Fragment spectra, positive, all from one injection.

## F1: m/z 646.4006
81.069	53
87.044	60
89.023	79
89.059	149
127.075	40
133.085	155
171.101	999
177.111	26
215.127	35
Ion C29H60NO14+, likely [M+NH4]+ of C29H56O14; structure open. RT = 5.5 min.
Assigned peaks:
  171.101 = C9H15O3+
  127.075 = C7H11O2+
  89.059 = C4H9O2+
  89.023 = C3H5O3+
  87.044 = C4H7O2+
  81.069 = C6H9+

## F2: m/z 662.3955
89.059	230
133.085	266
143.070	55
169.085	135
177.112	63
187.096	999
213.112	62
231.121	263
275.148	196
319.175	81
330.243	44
Ion C29H60NO15+, likely [M+NH4]+ of C29H56O15; structure open. RT = 5.3 min.
Assigned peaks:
  275.148 = C13H23O6+
  231.121 = C11H19O5+
  213.112 = C11H17O4+
  187.096 = C9H15O4+
  177.112 = C8H17O4+
  169.085 = C9H13O3+
  143.070 = C7H11O3+
  89.059 = C4H9O2+
Ranked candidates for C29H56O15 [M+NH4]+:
  O=C(O)CCCCCC(=O)OCCOCCOCCOCCOCCOCCOCCOCCOCCOCCOCCO (in silico), p=6%
  O=C(CCCCCC(=O)OCCOCCOCCOCCOCCOCCO)OCCOCCOCCOCCOCCO (in silico), p=4%
  something else, p=90%

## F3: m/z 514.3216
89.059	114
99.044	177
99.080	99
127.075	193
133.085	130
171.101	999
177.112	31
Ion C23H48NO11+, likely [M+NH4]+ of C23H44O11; structure open. RT = 5.3 min.
Assigned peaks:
  171.101 = C9H15O3+
  127.075 = C7H11O2+
  99.080 = C6H11O+
  99.044 = C5H7O2+
  89.059 = C4H9O2+

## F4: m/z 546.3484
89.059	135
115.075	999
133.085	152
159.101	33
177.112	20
Ion C24H52NO12+, likely [M+NH4]+ of C24H48O12; structure open. RT = 5.7 min.
Assigned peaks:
  115.075 = C6H11O2+
  89.059 = C4H9O2+
Ranked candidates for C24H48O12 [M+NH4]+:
  CC(C)C(=O)OCCOCCOCCOCCOCCOCCOCCOCCOCCOCCO, p=34%
  CCCC(=O)OCCOCCOCCOCCOCCOCCOCCOCCOCCOCCO (in silico), p=9%
  C=COCCOCCOCCOCCOCCOCCOCCOCCOCCOCCOCCO, p=5%
  something else, p=52%

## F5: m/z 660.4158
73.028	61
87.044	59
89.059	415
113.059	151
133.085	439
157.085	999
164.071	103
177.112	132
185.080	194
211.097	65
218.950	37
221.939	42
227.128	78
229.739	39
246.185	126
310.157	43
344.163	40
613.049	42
Ion C30H62NO14+, likely [M+NH4]+ of C30H58O14; structure open. RT = 5.4 min.
Assigned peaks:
  344.163 = C23H22NO2+
  310.157 = C23H20N+
  246.185 = C16H24NO+
  227.128 = C12H19O4+
  185.080 = C9H13O4+
  177.112 = C8H17O4+
  164.071 = C9H10NO2+
  157.085 = C8H13O3+
  113.059 = C6H9O2+
  89.059 = C4H9O2+
  87.044 = C4H7O2+
  73.028 = C3H5O2+
Ranked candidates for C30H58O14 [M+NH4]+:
  C=C(C)C(=O)OCCOCCOCCOCCOCCOCCOCCOCCOCCOCCOCCOCCOCC, p=17%
  something else, p=83%

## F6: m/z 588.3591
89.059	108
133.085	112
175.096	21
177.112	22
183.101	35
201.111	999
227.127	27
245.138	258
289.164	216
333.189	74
Ion C26H54NO13+, likely [M+NH4]+ of C26H50O13; structure open. Class: Fatty Acyls. RT = 5.5 min.
Assigned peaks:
  289.164 = C14H25O6+
  245.138 = C12H21O5+
  201.111 = C10H17O4+
  89.059 = C4H9O2+
Ranked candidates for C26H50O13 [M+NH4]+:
  O=C(CCCCCCC(=O)OCCOCCOCCOCCOCCO)OCCOCCOCCOCCO (in silico), p=19%
  something else, p=81%

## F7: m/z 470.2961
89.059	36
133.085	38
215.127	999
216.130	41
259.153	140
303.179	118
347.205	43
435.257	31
Ion C21H44NO10+, likely [M+NH4]+ of C21H40O10; structure open. RT = 5.7 min.
Assigned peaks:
  215.127 = C11H19O4+
Ranked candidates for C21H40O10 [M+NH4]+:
  O=C(O)CCCCCCCC(=O)OCCOCCOCCOCCOCCOCCO (in silico), p=21%
  something else, p=79%

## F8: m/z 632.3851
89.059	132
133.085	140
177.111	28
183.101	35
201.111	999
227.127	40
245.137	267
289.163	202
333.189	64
Ion C28H58NO14+, likely [M+NH4]+ of C28H54O14; structure open. RT = 5.6 min.
Assigned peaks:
  333.189 = C16H29O7+
  289.163 = C14H25O6+
  245.137 = C12H21O5+
  201.111 = C10H17O4+
  89.059 = C4H9O2+
Ranked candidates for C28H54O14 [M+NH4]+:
  O=C(CCCCCCC(=O)OCCOCCOCCOCCOCCO)OCCOCCOCCOCCOCCO (in silico), p=13%
  O=C(O)CCCCCCC(=O)OCCOCCOCCOCCOCCOCCOCCOCCOCCOCCO (in silico), p=6%
  something else, p=81%

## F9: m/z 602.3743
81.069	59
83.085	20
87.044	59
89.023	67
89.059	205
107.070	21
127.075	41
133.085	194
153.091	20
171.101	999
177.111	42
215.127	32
Ion C27H56NO13+, likely [M+NH4]+ of C27H52O13; structure open. RT = 5.4 min.
Assigned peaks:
  177.111 = C8H17O4+
  171.101 = C9H15O3+
  127.075 = C7H11O2+
  89.059 = C4H9O2+
  89.023 = C3H5O3+
  87.044 = C4H7O2+
  81.069 = C6H9+
Ranked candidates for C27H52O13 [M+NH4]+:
  C#CCOCCOCCOCCOCCOCCOCCOCCOCCOCCOCCOCCOCCO, p=17%
  CC(=O)CCCCC(=O)OCCOCCOCCOCCOCCOCCOCCOCCOCCOCCO (in silico), p=13%
  CC(C)=CC(=O)OCCOCCOCCOCCOCCOCCOCCOCCOCCOCCOCCO, p=6%
  CC=C(C)C(=O)OCCOCCOCCOCCOCCOCCOCCOCCOCCOCCOCCO, p=5%
  something else, p=59%

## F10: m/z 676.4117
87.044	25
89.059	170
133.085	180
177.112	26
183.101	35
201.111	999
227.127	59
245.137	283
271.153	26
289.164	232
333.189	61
Ion C30H62NO15+, likely [M+NH4]+ of C30H58O15; structure open. RT = 5.7 min.
Assigned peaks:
  333.189 = C16H29O7+
  289.164 = C14H25O6+
  245.137 = C12H21O5+
  227.127 = C12H19O4+
  201.111 = C10H17O4+
  89.059 = C4H9O2+
Ranked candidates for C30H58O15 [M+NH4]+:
  O=C(O)CCCCCCC(=O)OCCOCCOCCOCCOCCOCCOCCOCCOCCOCCOCCO (in silico), p=21%
  something else, p=79%

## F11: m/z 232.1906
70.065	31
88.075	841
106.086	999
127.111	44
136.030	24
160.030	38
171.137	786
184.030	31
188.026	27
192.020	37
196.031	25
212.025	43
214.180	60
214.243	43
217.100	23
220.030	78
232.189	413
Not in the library, but it fragments like Lauryl diethanolamide (CCCCCCCCCCCC(=O)N(CCO)CCO) offset by -56.0626 = -C4H8. Likely C12H25NO3, observed as [M+H]+. The link is tentative. RT = 5.7 min.
Assigned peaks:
  232.189 = C12H26NO3+ (precursor)
  214.180 = C12H24NO2+
  171.137 = C10H19O2+
  106.086 = C4H12NO2+
  88.075 = C4H10NO+
  70.065 = C4H8N+

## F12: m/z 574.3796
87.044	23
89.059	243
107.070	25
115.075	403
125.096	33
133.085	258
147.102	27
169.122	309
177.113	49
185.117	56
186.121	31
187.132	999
Ion C26H56NO12+, likely [M+NH4]+ of C26H52O12; structure open. Class: Fatty Acyls. RT = 5.7 min.
Assigned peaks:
  187.132 = C10H19O3+
  185.117 = C10H17O3+
  169.122 = C10H17O2+
  115.075 = C6H11O2+
  89.059 = C4H9O2+
Ranked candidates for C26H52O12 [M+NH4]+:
  O=C(CCCCCCCO)OCCOCCOCCOCCOCCOCCOCCOCCOCCO (in silico), p=16%
  CCCCCC(O)CC(=O)OCCOCCOCCOCCOCCOCCOCCOCCOCCO (in silico), p=3%
  something else, p=81%

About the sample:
Source given for the study: environmental samples
Acquired on: LTQ Orbitrap Elite
Run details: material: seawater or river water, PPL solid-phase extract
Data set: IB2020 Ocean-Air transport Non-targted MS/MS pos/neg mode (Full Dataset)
